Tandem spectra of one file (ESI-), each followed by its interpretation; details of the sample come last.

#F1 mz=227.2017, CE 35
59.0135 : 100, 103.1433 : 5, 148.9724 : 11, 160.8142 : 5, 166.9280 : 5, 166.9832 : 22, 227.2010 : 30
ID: Likely formula C14H28O2 ([M-H]-, ion C14H27O2-). Retention time: 1085 s.
Annotated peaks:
  m/z 59.0135 C2H3O2-
  m/z 227.2010 C14H27O2- (precursor)
Candidates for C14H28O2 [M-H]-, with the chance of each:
  Dodecyl acetate, CCCCCCCCCCCCOC(C)=O, p=11%
  Myristic acid, CCCCCCCCCCCCCC(=O)O, p=10%
  other, p=79%

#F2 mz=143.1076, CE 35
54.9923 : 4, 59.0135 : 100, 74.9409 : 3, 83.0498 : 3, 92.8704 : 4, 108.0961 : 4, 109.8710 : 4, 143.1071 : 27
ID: Likely formula C8H16O2 ([M-H]-, ion C8H15O2-). Retention time: 1097 s.
Annotated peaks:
  m/z 59.0135 C2H3O2- loss of C6H12
  m/z 143.1071 C8H15O2- (precursor)
Candidates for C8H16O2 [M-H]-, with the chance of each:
  Hexyl acetate, CCCCCCOC(C)=O, p=19%
  other, p=81%

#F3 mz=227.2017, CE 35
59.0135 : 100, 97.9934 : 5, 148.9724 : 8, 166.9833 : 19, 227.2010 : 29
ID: Likely formula C14H28O2 ([M-H]-, ion C14H27O2-). Likely class: Fatty Acyls. Retention time: 1075 s.
Annotated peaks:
  m/z 59.0135 C2H3O2-
  m/z 227.2010 C14H27O2- (precursor)
Candidates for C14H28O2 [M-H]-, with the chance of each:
  Dodecyl acetate, CCCCCCCCCCCCOC(C)=O, p=11%
  Myristic acid, CCCCCCCCCCCCCC(=O)O, p=10%
  other, p=79%

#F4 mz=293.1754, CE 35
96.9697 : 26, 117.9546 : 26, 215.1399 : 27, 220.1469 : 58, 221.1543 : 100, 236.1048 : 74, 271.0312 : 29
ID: The ion is C17H25O4-. Retention time: 1074 s.
Annotated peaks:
  m/z 220.1469 C14H20O2-•
  m/z 221.1543 C14H21O2- loss of C3H4O2
  m/z 236.1048 C13H16O4-•

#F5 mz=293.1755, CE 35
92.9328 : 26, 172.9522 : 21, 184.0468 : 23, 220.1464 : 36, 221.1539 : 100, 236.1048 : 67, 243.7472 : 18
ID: The ion is C17H25O4-. Retention time: 1079 s.
Annotated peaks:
  m/z 220.1464 C14H20O2-•
  m/z 221.1539 C14H21O2- loss of C3H4O2
  m/z 236.1048 C13H16O4-•

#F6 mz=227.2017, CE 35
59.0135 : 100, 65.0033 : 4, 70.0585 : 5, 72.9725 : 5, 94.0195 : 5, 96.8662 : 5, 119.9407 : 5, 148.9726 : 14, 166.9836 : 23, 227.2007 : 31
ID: Likely formula C14H28O2 ([M-H]-, ion C14H27O2-). Likely class: Fatty Acyls. Retention time: 1098 s.
Annotated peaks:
  m/z 59.0135 C2H3O2-
  m/z 227.2007 C14H27O2- (precursor)
Candidates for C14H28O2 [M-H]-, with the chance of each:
  Dodecyl acetate, CCCCCCCCCCCCOC(C)=O, p=11%
  Myristic acid, CCCCCCCCCCCCCC(=O)O, p=10%
  other, p=79%

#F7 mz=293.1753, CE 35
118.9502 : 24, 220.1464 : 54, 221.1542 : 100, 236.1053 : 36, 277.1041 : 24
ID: Likely formula C17H26O4 ([M-H]-, ion C17H25O4-). Retention time: 1031 s.
Annotated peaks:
  m/z 220.1464 C14H20O2-•
  m/z 221.1542 C14H21O2- loss of C3H4O2
  m/z 236.1053 C13H16O4-•
Candidates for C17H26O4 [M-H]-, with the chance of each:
  CC(C)(C)C1=CC(O)(CCC(=O)O)C=C(C(C)(C)C)C1=O, p=8%
  (3,5-ditert-butyl-4-hydroxyphenyl) 3-hydroxypropanoate, CC(C)(C)c1cc(OC(=O)CCO)cc(C(C)(C)C)c1O, p=8%
  CCOC(=O)C1=CC(O)(C(C)(C)C)C(=O)C(C(C)(C)C)=C1, p=4%
  other, p=80%

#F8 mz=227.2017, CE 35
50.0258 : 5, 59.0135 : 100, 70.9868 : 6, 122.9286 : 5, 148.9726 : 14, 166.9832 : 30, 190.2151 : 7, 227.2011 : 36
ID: Likely formula C14H28O2 ([M-H]-, ion C14H27O2-). Retention time: 1051 s.
Annotated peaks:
  m/z 59.0135 C2H3O2-
  m/z 227.2011 C14H27O2- (precursor)
Candidates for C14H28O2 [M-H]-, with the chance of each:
  Dodecyl acetate, CCCCCCCCCCCCOC(C)=O, p=11%
  Myristic acid, CCCCCCCCCCCCCC(=O)O, p=10%
  other, p=79%

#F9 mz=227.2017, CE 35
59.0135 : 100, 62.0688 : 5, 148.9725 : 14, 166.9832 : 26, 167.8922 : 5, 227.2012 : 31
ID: Likely formula C14H28O2 ([M-H]-, ion C14H27O2-). Retention time: 1035 s.
Annotated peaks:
  m/z 59.0135 C2H3O2-
  m/z 227.2012 C14H27O2- (precursor)
Candidates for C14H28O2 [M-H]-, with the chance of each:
  Dodecyl acetate, CCCCCCCCCCCCOC(C)=O, p=11%
  Myristic acid, CCCCCCCCCCCCCC(=O)O, p=10%
  other, p=79%

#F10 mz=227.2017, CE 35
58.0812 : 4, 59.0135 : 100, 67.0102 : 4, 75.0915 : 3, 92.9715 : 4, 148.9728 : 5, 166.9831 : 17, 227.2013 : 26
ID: Likely formula C14H28O2 ([M-H]-, ion C14H27O2-). Retention time: 1046 s.
Annotated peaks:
  m/z 59.0135 C2H3O2-
  m/z 227.2013 C14H27O2- (precursor)
Candidates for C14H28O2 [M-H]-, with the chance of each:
  Dodecyl acetate, CCCCCCCCCCCCOC(C)=O, p=11%
  Myristic acid, CCCCCCCCCCCCCC(=O)O, p=10%
  other, p=79%

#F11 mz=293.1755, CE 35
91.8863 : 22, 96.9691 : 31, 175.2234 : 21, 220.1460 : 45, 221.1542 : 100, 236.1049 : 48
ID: The ion is C17H25O4-. Retention time: 1090 s.
Annotated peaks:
  m/z 220.1460 C14H20O2-•
  m/z 221.1542 C14H21O2- loss of C3H4O2
  m/z 236.1049 C13H16O4-•

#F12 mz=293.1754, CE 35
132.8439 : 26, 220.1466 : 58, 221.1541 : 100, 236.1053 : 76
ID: Likely formula C17H26O4 ([M-H]-, ion C17H25O4-). Retention time: 1052 s.
Annotated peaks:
  m/z 220.1466 C14H20O2-•
  m/z 221.1541 C14H21O2- loss of C3H4O2
  m/z 236.1053 C13H16O4-•
Candidates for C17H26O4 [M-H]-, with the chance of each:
  CC(C)(C)C1=CC(O)(CCC(=O)O)C=C(C(C)(C)C)C1=O, p=18%
  CCOC(=O)C1=CC(O)(C(C)(C)C)C(=O)C(C(C)(C)C)=C1, p=4%
  (3,5-ditert-butyl-4-hydroxyphenyl) 3-hydroxypropanoate, CC(C)(C)c1cc(OC(=O)CCO)cc(C(C)(C)C)c1O, p=4%
  other, p=74%

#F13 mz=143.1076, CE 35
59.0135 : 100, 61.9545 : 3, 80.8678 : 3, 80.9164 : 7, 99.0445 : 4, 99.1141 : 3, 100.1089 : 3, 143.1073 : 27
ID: Likely formula C8H16O2 ([M-H]-, ion C8H15O2-). Retention time: 1076 s.
Annotated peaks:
  m/z 59.0135 C2H3O2- loss of C6H12
  m/z 99.0445 C5H7O2- loss of C3H8
  m/z 143.1073 C8H15O2- (precursor)
Candidates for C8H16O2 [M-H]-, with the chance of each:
  Hexyl acetate, CCCCCCOC(C)=O, p=24%
  other, p=76%

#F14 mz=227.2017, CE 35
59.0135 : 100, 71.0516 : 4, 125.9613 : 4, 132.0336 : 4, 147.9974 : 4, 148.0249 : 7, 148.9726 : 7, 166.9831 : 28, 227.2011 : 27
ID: Likely formula C14H28O2 ([M-H]-, ion C14H27O2-). Retention time: 1065 s.
Annotated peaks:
  m/z 59.0135 C2H3O2-
  m/z 227.2011 C14H27O2- (precursor)
Candidates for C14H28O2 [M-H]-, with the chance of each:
  Dodecyl acetate, CCCCCCCCCCCCOC(C)=O, p=11%
  Myristic acid, CCCCCCCCCCCCCC(=O)O, p=10%
  other, p=79%

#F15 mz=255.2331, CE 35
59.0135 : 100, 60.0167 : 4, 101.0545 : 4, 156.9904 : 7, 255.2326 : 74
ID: Likely formula C16H32O2 ([M-H]-, ion C16H31O2-). Retention time: 1041 s.
Annotated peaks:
  m/z 59.0135 C2H3O2-
  m/z 255.2326 C16H31O2- (precursor)
Candidates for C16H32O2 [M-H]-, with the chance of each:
  Palmitic acid, CCCCCCCCCCCCCCCC(=O)O, p=30%
  Tetradecyl acetate, CCCCCCCCCCCCCCOC(C)=O, p=7%
  other, p=63%

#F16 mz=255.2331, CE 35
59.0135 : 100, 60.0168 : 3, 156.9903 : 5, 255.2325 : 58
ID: Likely formula C16H32O2 ([M-H]-, ion C16H31O2-). Retention time: 1094 s.
Annotated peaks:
  m/z 59.0135 C2H3O2-
  m/z 255.2325 C16H31O2- (precursor)
Candidates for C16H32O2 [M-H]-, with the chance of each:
  Palmitic acid, CCCCCCCCCCCCCCCC(=O)O, p=30%
  Tetradecyl acetate, CCCCCCCCCCCCCCOC(C)=O, p=7%
  other, p=63%

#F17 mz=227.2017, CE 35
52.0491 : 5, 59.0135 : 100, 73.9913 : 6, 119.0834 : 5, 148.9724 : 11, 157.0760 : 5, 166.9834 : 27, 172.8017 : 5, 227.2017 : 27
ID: Likely formula C14H28O2 ([M-H]-, ion C14H27O2-). Retention time: 1080 s.
Annotated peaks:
  m/z 59.0135 C2H3O2-
  m/z 227.2017 C14H27O2- (precursor)
Candidates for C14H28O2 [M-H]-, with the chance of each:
  Dodecyl acetate, CCCCCCCCCCCCOC(C)=O, p=11%
  Myristic acid, CCCCCCCCCCCCCC(=O)O, p=10%
  other, p=79%

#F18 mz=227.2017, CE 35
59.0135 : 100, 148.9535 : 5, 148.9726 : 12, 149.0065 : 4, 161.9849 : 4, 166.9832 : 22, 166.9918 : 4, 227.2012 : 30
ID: Likely formula C14H28O2 ([M-H]-, ion C14H27O2-). Likely class: Fatty Acyls. Retention time: 1091 s.
Annotated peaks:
  m/z 59.0135 C2H3O2-
  m/z 227.2012 C14H27O2- (precursor)
Candidates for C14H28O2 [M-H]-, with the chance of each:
  Dodecyl acetate, CCCCCCCCCCCCOC(C)=O, p=11%
  Myristic acid, CCCCCCCCCCCCCC(=O)O, p=10%
  other, p=79%

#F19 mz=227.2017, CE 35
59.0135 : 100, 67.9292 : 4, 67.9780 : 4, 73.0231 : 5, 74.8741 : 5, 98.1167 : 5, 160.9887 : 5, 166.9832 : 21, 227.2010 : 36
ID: Likely formula C14H28O2 ([M-H]-, ion C14H27O2-). Retention time: 1103 s.
Annotated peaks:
  m/z 59.0135 C2H3O2-
  m/z 227.2010 C14H27O2- (precursor)
Candidates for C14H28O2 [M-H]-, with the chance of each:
  Dodecyl acetate, CCCCCCCCCCCCOC(C)=O, p=25%
  other, p=75%

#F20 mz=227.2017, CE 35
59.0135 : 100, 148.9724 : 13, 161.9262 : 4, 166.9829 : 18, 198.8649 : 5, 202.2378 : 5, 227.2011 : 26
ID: Likely formula C14H28O2 ([M-H]-, ion C14H27O2-). Retention time: 1041 s.
Annotated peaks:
  m/z 59.0135 C2H3O2-
  m/z 227.2011 C14H27O2- (precursor)
Candidates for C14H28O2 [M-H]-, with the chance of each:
  Dodecyl acetate, CCCCCCCCCCCCOC(C)=O, p=11%
  Myristic acid, CCCCCCCCCCCCCC(=O)O, p=10%
  other, p=79%

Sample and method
Organism or sample type: Vibrio cholerae
Mass spectrometer: Thermo Fusion Orbitrap
This injection: method: hilic neg; material: bacterial cells; strain: N16961 background; sample source: Bacterial origin; factor: mutanat
Dataset: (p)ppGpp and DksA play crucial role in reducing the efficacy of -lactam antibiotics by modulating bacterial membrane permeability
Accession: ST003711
